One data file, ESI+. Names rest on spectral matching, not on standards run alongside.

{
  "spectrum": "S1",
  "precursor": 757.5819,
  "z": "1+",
  "ms2": [[98.9855,1.000,"H4O4P+"],[239.1436,0.246,"C17H19O+"],[283.2641,0.088,"C18H35O2+"],[337.0889,0.032],[379.2962,0.734],[380.3017,0.186],[381.3112,0.026],[755.5198,0.030],[757.5827,0.087,"C40H87O8P2+ precursor"]]
}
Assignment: Ion formula C40H87O8P2+; adduct and structure open. Estimated probability 0.98. Eluted at 472 s.

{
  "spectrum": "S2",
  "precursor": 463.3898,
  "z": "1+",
  "ms2": [[98.9846,1.000,"H4O4P+"],[116.9937,0.043],[211.1094,0.251],[212.1135,0.021],[239.1386,0.066,"C10H24O4P+"],[323.2332,0.113,"C16H36O4P+"],[351.1880,0.021],[351.2653,0.158,"C18H40O4P+"],[352.2702,0.046],[463.3909,0.201,"C26H56O4P+ precursor"]]
}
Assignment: Likely formula C26H55O4P ([M+H]+, ion C26H56O4P+). Estimated probability 0.96. Eluted at 573 s.
Candidates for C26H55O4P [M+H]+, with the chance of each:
- 46% decyl dioctyl phosphate, CCCCCCCCCCOP(=O)(OCCCCCCCC)OCCCCCCCC
- 8% decyl bis(6-methylheptyl) phosphate, CCCCCCCCCCOP(=O)(OCCCCCC(C)C)OCCCCCC(C)C
- 3% bis(2-ethylhexyl) 8-methylnonyl phosphate, CCCCC(CC)COP(=O)(OCCCCCCCC(C)C)OCC(CC)CCCC
- 3% CCCCCCCCCCOP(=O)(OCC(CC)CCCC)OCC(CC)CCCC (in silico)
- 40% something else

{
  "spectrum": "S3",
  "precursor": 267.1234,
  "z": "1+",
  "ms2": [[85.0996,0.030],[93.0665,0.045],[159.0802,0.032],[160.0932,0.024],[161.0949,0.065,"C11H13O+"],[172.0535,0.044],[173.0385,0.023],[177.0892,0.024],[181.0339,0.022],[187.0728,0.123],[188.0225,0.025],[189.0935,0.045],[204.0798,0.024],[216.0786,0.060],[219.1020,0.026],[231.1490,0.026],[232.1018,0.030],[237.1171,0.032],[249.0592,0.063],[249.1126,1.000,"C14H17O4+ loss of H2O"],[250.1150,0.157],[251.1207,0.034]]
}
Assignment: Likely formula C14H18O5 ([M+H]+, ion C14H19O5+). Estimated probability 0.92. Eluted at 172 s.

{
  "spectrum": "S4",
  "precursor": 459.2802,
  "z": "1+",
  "ms2": [[89.0599,0.112,"C4H9O2+"],[107.0687,0.019,"C4H11O3+"],[131.0712,0.022,"C6H11O3+"],[133.0855,0.483,"C6H13O3+"],[134.0847,0.037],[175.1023,0.018],[177.1100,0.380,"C8H17O4+"],[178.1137,0.042],[179.1240,0.016],[221.1375,0.089,"C10H21O5+"],[239.1491,0.034,"C10H23O6+"],[247.1017,0.017],[265.1607,0.031],[283.1755,0.046,"C12H27O7+"],[309.1904,0.021,"C14H29O7+"],[327.1951,0.032],[353.2051,0.020],[371.2252,0.104,"C16H35O9+ loss of C4H8O2"],[372.2299,0.024],[397.2427,0.016,"C18H37O9+ loss of C2H6O2"],[415.2600,0.059],[459.2788,1.000,"C20H43O11+ precursor"]]
}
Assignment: Putatively decaethylene glycol (C20H42O11, [M+H]+): OCCOCCOCCOCCOCCOCCOCCOCCOCCOCCO. Eluted at 161 s.

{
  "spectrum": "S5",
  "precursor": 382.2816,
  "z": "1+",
  "ms2": [[133.0872,0.030],[171.1391,1.000,"C10H19O2+"],[172.1399,0.102],[175.1498,0.029],[195.1046,0.029],[261.1027,0.030],[335.2222,0.038],[365.1750,0.053],[365.2557,0.241,"C18H37O7+ loss of NH3"],[366.2483,0.076,"C17H36NO7+ loss of CH4"],[382.2783,0.107,"C18H40NO7+ precursor"]]
}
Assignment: Likely formula C18H36O7 ([M+NH4]+, ion C18H40NO7+). Estimated probability 0.94. Eluted at 291 s.
Candidates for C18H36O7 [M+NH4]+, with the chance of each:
- 46% CCCCCCCC(=O)OCCOCCOCCOCCOCCO
- 54% something else

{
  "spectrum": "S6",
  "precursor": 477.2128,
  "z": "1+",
  "ms2": [[181.0645,0.022],[199.0778,0.023],[211.0749,0.056,"C14H11O2+"],[219.0835,0.034],[223.0771,0.101,"C15H11O2+"],[225.0921,0.040],[233.0789,0.067,"C13H13O4+"],[237.0904,0.098,"C16H13O2+"],[238.0997,0.056],[251.1080,0.134,"C17H15O2+"],[251.1447,0.024],[261.1263,0.030],[265.1407,0.025],[267.1214,0.030],[267.1438,0.025],[279.1390,0.657,"C19H19O2+"],[280.1404,0.114],[297.1476,1.000,"C19H21O3+"],[298.1505,0.145],[299.1597,0.024],[315.1595,0.078,"C19H23O4+"],[316.1653,0.039]]
}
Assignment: Likely formula C25H32O9 ([M+H]+, ion C25H33O9+). Estimated probability 0.96. Eluted at 198 s.

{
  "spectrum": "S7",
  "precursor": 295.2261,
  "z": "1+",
  "ms2": [[93.0695,0.029,"C7H9+"],[95.0863,0.024,"C7H11+"],[99.0807,0.066,"C6H11O+"],[105.0707,0.039,"C8H9+"],[107.0856,0.023,"C8H11+"],[119.0880,0.023],[121.1007,0.022,"C9H13+"],[135.1181,0.027,"C10H15+"],[149.1321,0.023,"C11H17+"],[151.1124,0.062,"C10H15O+"],[161.1328,0.073,"C12H17+"],[163.1068,0.024],[163.1472,0.026,"C12H19+"],[167.1082,0.030,"C10H15O2+"],[179.1432,0.148,"C12H19O+"],[185.1342,0.028],[241.1952,0.059,"C18H25+ loss of 3 H2O"],[259.2043,0.039,"C18H27O+ loss of 2 H2O"],[277.2155,1.000,"C18H29O2+ loss of H2O"],[278.2162,0.177],[279.2249,0.023],[295.2262,0.276,"C18H31O3+ precursor"]]
}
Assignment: Lipid FA 18:3;O (C18H30O3, [M+H]+), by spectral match. Eluted at 364 s.

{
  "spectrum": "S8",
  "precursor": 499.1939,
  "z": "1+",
  "ms2": [[151.0393,0.230,"C8H7O3+"],[156.1117,0.020],[169.0512,0.094,"C8H9O4+"],[185.0431,0.038],[185.0858,0.156],[217.1433,0.017,"C11H21O4+"],[227.0926,0.021,"C11H15O5+"],[251.1085,0.018,"C17H15O2+"],[275.0934,0.028,"C15H15O5+"],[276.1133,0.017],[289.1456,0.043,"C17H21O4+"],[291.1658,0.016],[295.0810,0.050],[309.1421,0.017],[313.0920,0.108],[314.0275,0.018],[314.0984,0.041],[319.1261,0.021],[394.8391,0.017],[441.1573,0.018],[454.2671,0.016],[499.1935,1.000,"C25H32NaO9+ precursor"]]
}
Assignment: Likely formula C25H32O9 ([M+Na]+, ion C25H32NaO9+). Another ion of the same compound would help confirm this. Estimated probability 0.93. Eluted at 198 s.

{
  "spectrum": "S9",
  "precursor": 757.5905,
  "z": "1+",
  "ms2": [[98.9558,0.033],[98.9845,1.000,"H4O4P+"],[100.9901,0.032],[116.9920,0.025],[239.1390,0.202,"C10H24O4P+"],[240.1511,0.024],[255.2065,0.021],[257.1517,0.031],[283.2350,0.025],[283.2680,0.032],[379.2029,0.028],[379.2957,0.905],[380.3002,0.134],[420.3290,0.020],[755.4891,0.044],[757.5866,0.087,"C40H87O8P2+ precursor"]]
}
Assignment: Ion formula C40H87O8P2+; adduct and structure open. Class: Organic phosphoric acids and derivatives. Estimated probability 0.98. Eluted at 474 s.

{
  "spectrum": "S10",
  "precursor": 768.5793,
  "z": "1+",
  "ms2": [[117.0905,0.025],[143.1078,0.027],[171.0916,0.033],[171.1398,0.826,"C10H19O2+"],[172.1417,0.034],[199.1690,0.489,"C12H23O2+"],[200.1692,0.042],[227.2013,0.520,"C14H27O2+"],[228.2044,0.089],[255.2314,1.000,"C16H31O2+"],[256.2368,0.146],[257.2355,0.028],[283.2658,0.029],[331.2457,0.022],[707.4113,0.027],[707.5286,0.166,"C38H75O11+ loss of C2H7NO"],[708.5297,0.048],[709.5112,0.032],[765.5251,0.067],[766.5566,0.076],[768.5837,0.422,"C40H82NO12+ precursor"]]
}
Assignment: Likely formula C40H78O12 ([M+NH4]+, ion C40H82NO12+). Estimated probability 0.94. Eluted at 517 s.
Candidates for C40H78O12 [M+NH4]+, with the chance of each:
- 22% CCCCCCCCCCCCCC(=O)OCCOCCOCCOCCOCCOCCOCCOCCOCCOC(=O)CCCCCCC (in silico)
- 78% something else

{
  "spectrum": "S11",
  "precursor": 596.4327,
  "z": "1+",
  "ms2": [[171.1376,1.000,"C10H19O2+"],[172.1421,0.074],[227.2045,0.036],[228.2025,0.024],[255.2339,0.055,"C16H31O2+"],[269.2534,0.037],[580.4201,0.032],[596.4389,0.454,"C30H62NO10+ precursor"]]
}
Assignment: Likely formula C30H58O10 ([M+NH4]+, ion C30H62NO10+). Estimated probability 0.92. Eluted at 434 s.
Candidates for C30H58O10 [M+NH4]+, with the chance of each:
- 52% CCCCCCCC(=O)OCCOCCOCCOCCOCCOCCOCCOC(=O)CCCCCCC
- 22% CCCCCCCCCC(=O)OCCOCCOCCOCCOCCOCCOCCOC(=O)CCCCC
- 4% CCCCCCCC(=O)OCCOCCOCCOCCOCCOCCOCCOC(=O)C(CC)CCCC
- 22% something else

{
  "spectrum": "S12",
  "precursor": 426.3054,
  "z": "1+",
  "ms2": [[171.1380,1.000,"C10H19O2+"],[172.1093,0.023],[172.1424,0.131],[177.1071,0.033],[409.2794,0.237,"C20H41O8+ loss of NH3"],[410.2793,0.042,"C19H40NO8+ loss of CH4"],[426.3053,0.164,"C20H44NO8+ precursor"]]
}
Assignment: Likely formula C20H40O8 ([M+NH4]+, ion C20H44NO8+). Estimated probability 0.99. Eluted at 294 s.
Candidates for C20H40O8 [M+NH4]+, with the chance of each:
- 32% CCCCCCCC(=O)OCCOCCOCCOCCOCCOCCO
- 26% CCCCC(CC)C(=O)OCCOCCOCCOCCOCCOCCO
- 42% something else

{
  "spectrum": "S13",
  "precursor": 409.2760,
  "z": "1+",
  "ms2": [[133.0882,0.026],[171.1374,1.000,"C10H19O2+"],[172.1407,0.104]]
}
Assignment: Likely formula C20H40O8 ([M+H]+, ion C20H41O8+). Class: Fatty Acyls. Estimated probability 0.99. Eluted at 294 s.
Candidates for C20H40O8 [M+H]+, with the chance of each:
- 46% CCCCCCCC(=O)OCCOCCOCCOCCOCCOCCO
- 54% something else

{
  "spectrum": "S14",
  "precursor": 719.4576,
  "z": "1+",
  "ms2": [[149.1154,0.026],[171.0633,0.024],[171.1344,0.050,"C6H15N6+"],[193.1190,0.025],[207.1018,0.024,"C10H12FN4+"],[227.1884,0.039,"C11H23N4O+"],[227.2036,0.037],[255.2360,0.044],[309.1661,0.026],[337.0993,0.041],[365.1144,0.036,"C21H13N6O+"],[365.1433,0.071],[366.1431,0.067],[371.2291,0.025,"C18H27N8O+"],[372.3466,0.029],[373.2537,0.067],[618.3656,0.029],[713.9630,0.027],[716.4233,0.051],[716.4716,0.047],[717.4647,0.036],[719.4554,1.000,"C43H56FN8O+ precursor"]]
}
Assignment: Formula only (level 4): C43H55FN8O, [M+H]+. Eluted at 436 s.

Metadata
Source given for the study: environmental samples
Mass spectrometer: maXis
Sample metadata: setting: temperate forest facility; treatment: cadaver decomposition; material: soil swab near human cadaver; method: reverse phase C18, positive ESI, maXis II
Project: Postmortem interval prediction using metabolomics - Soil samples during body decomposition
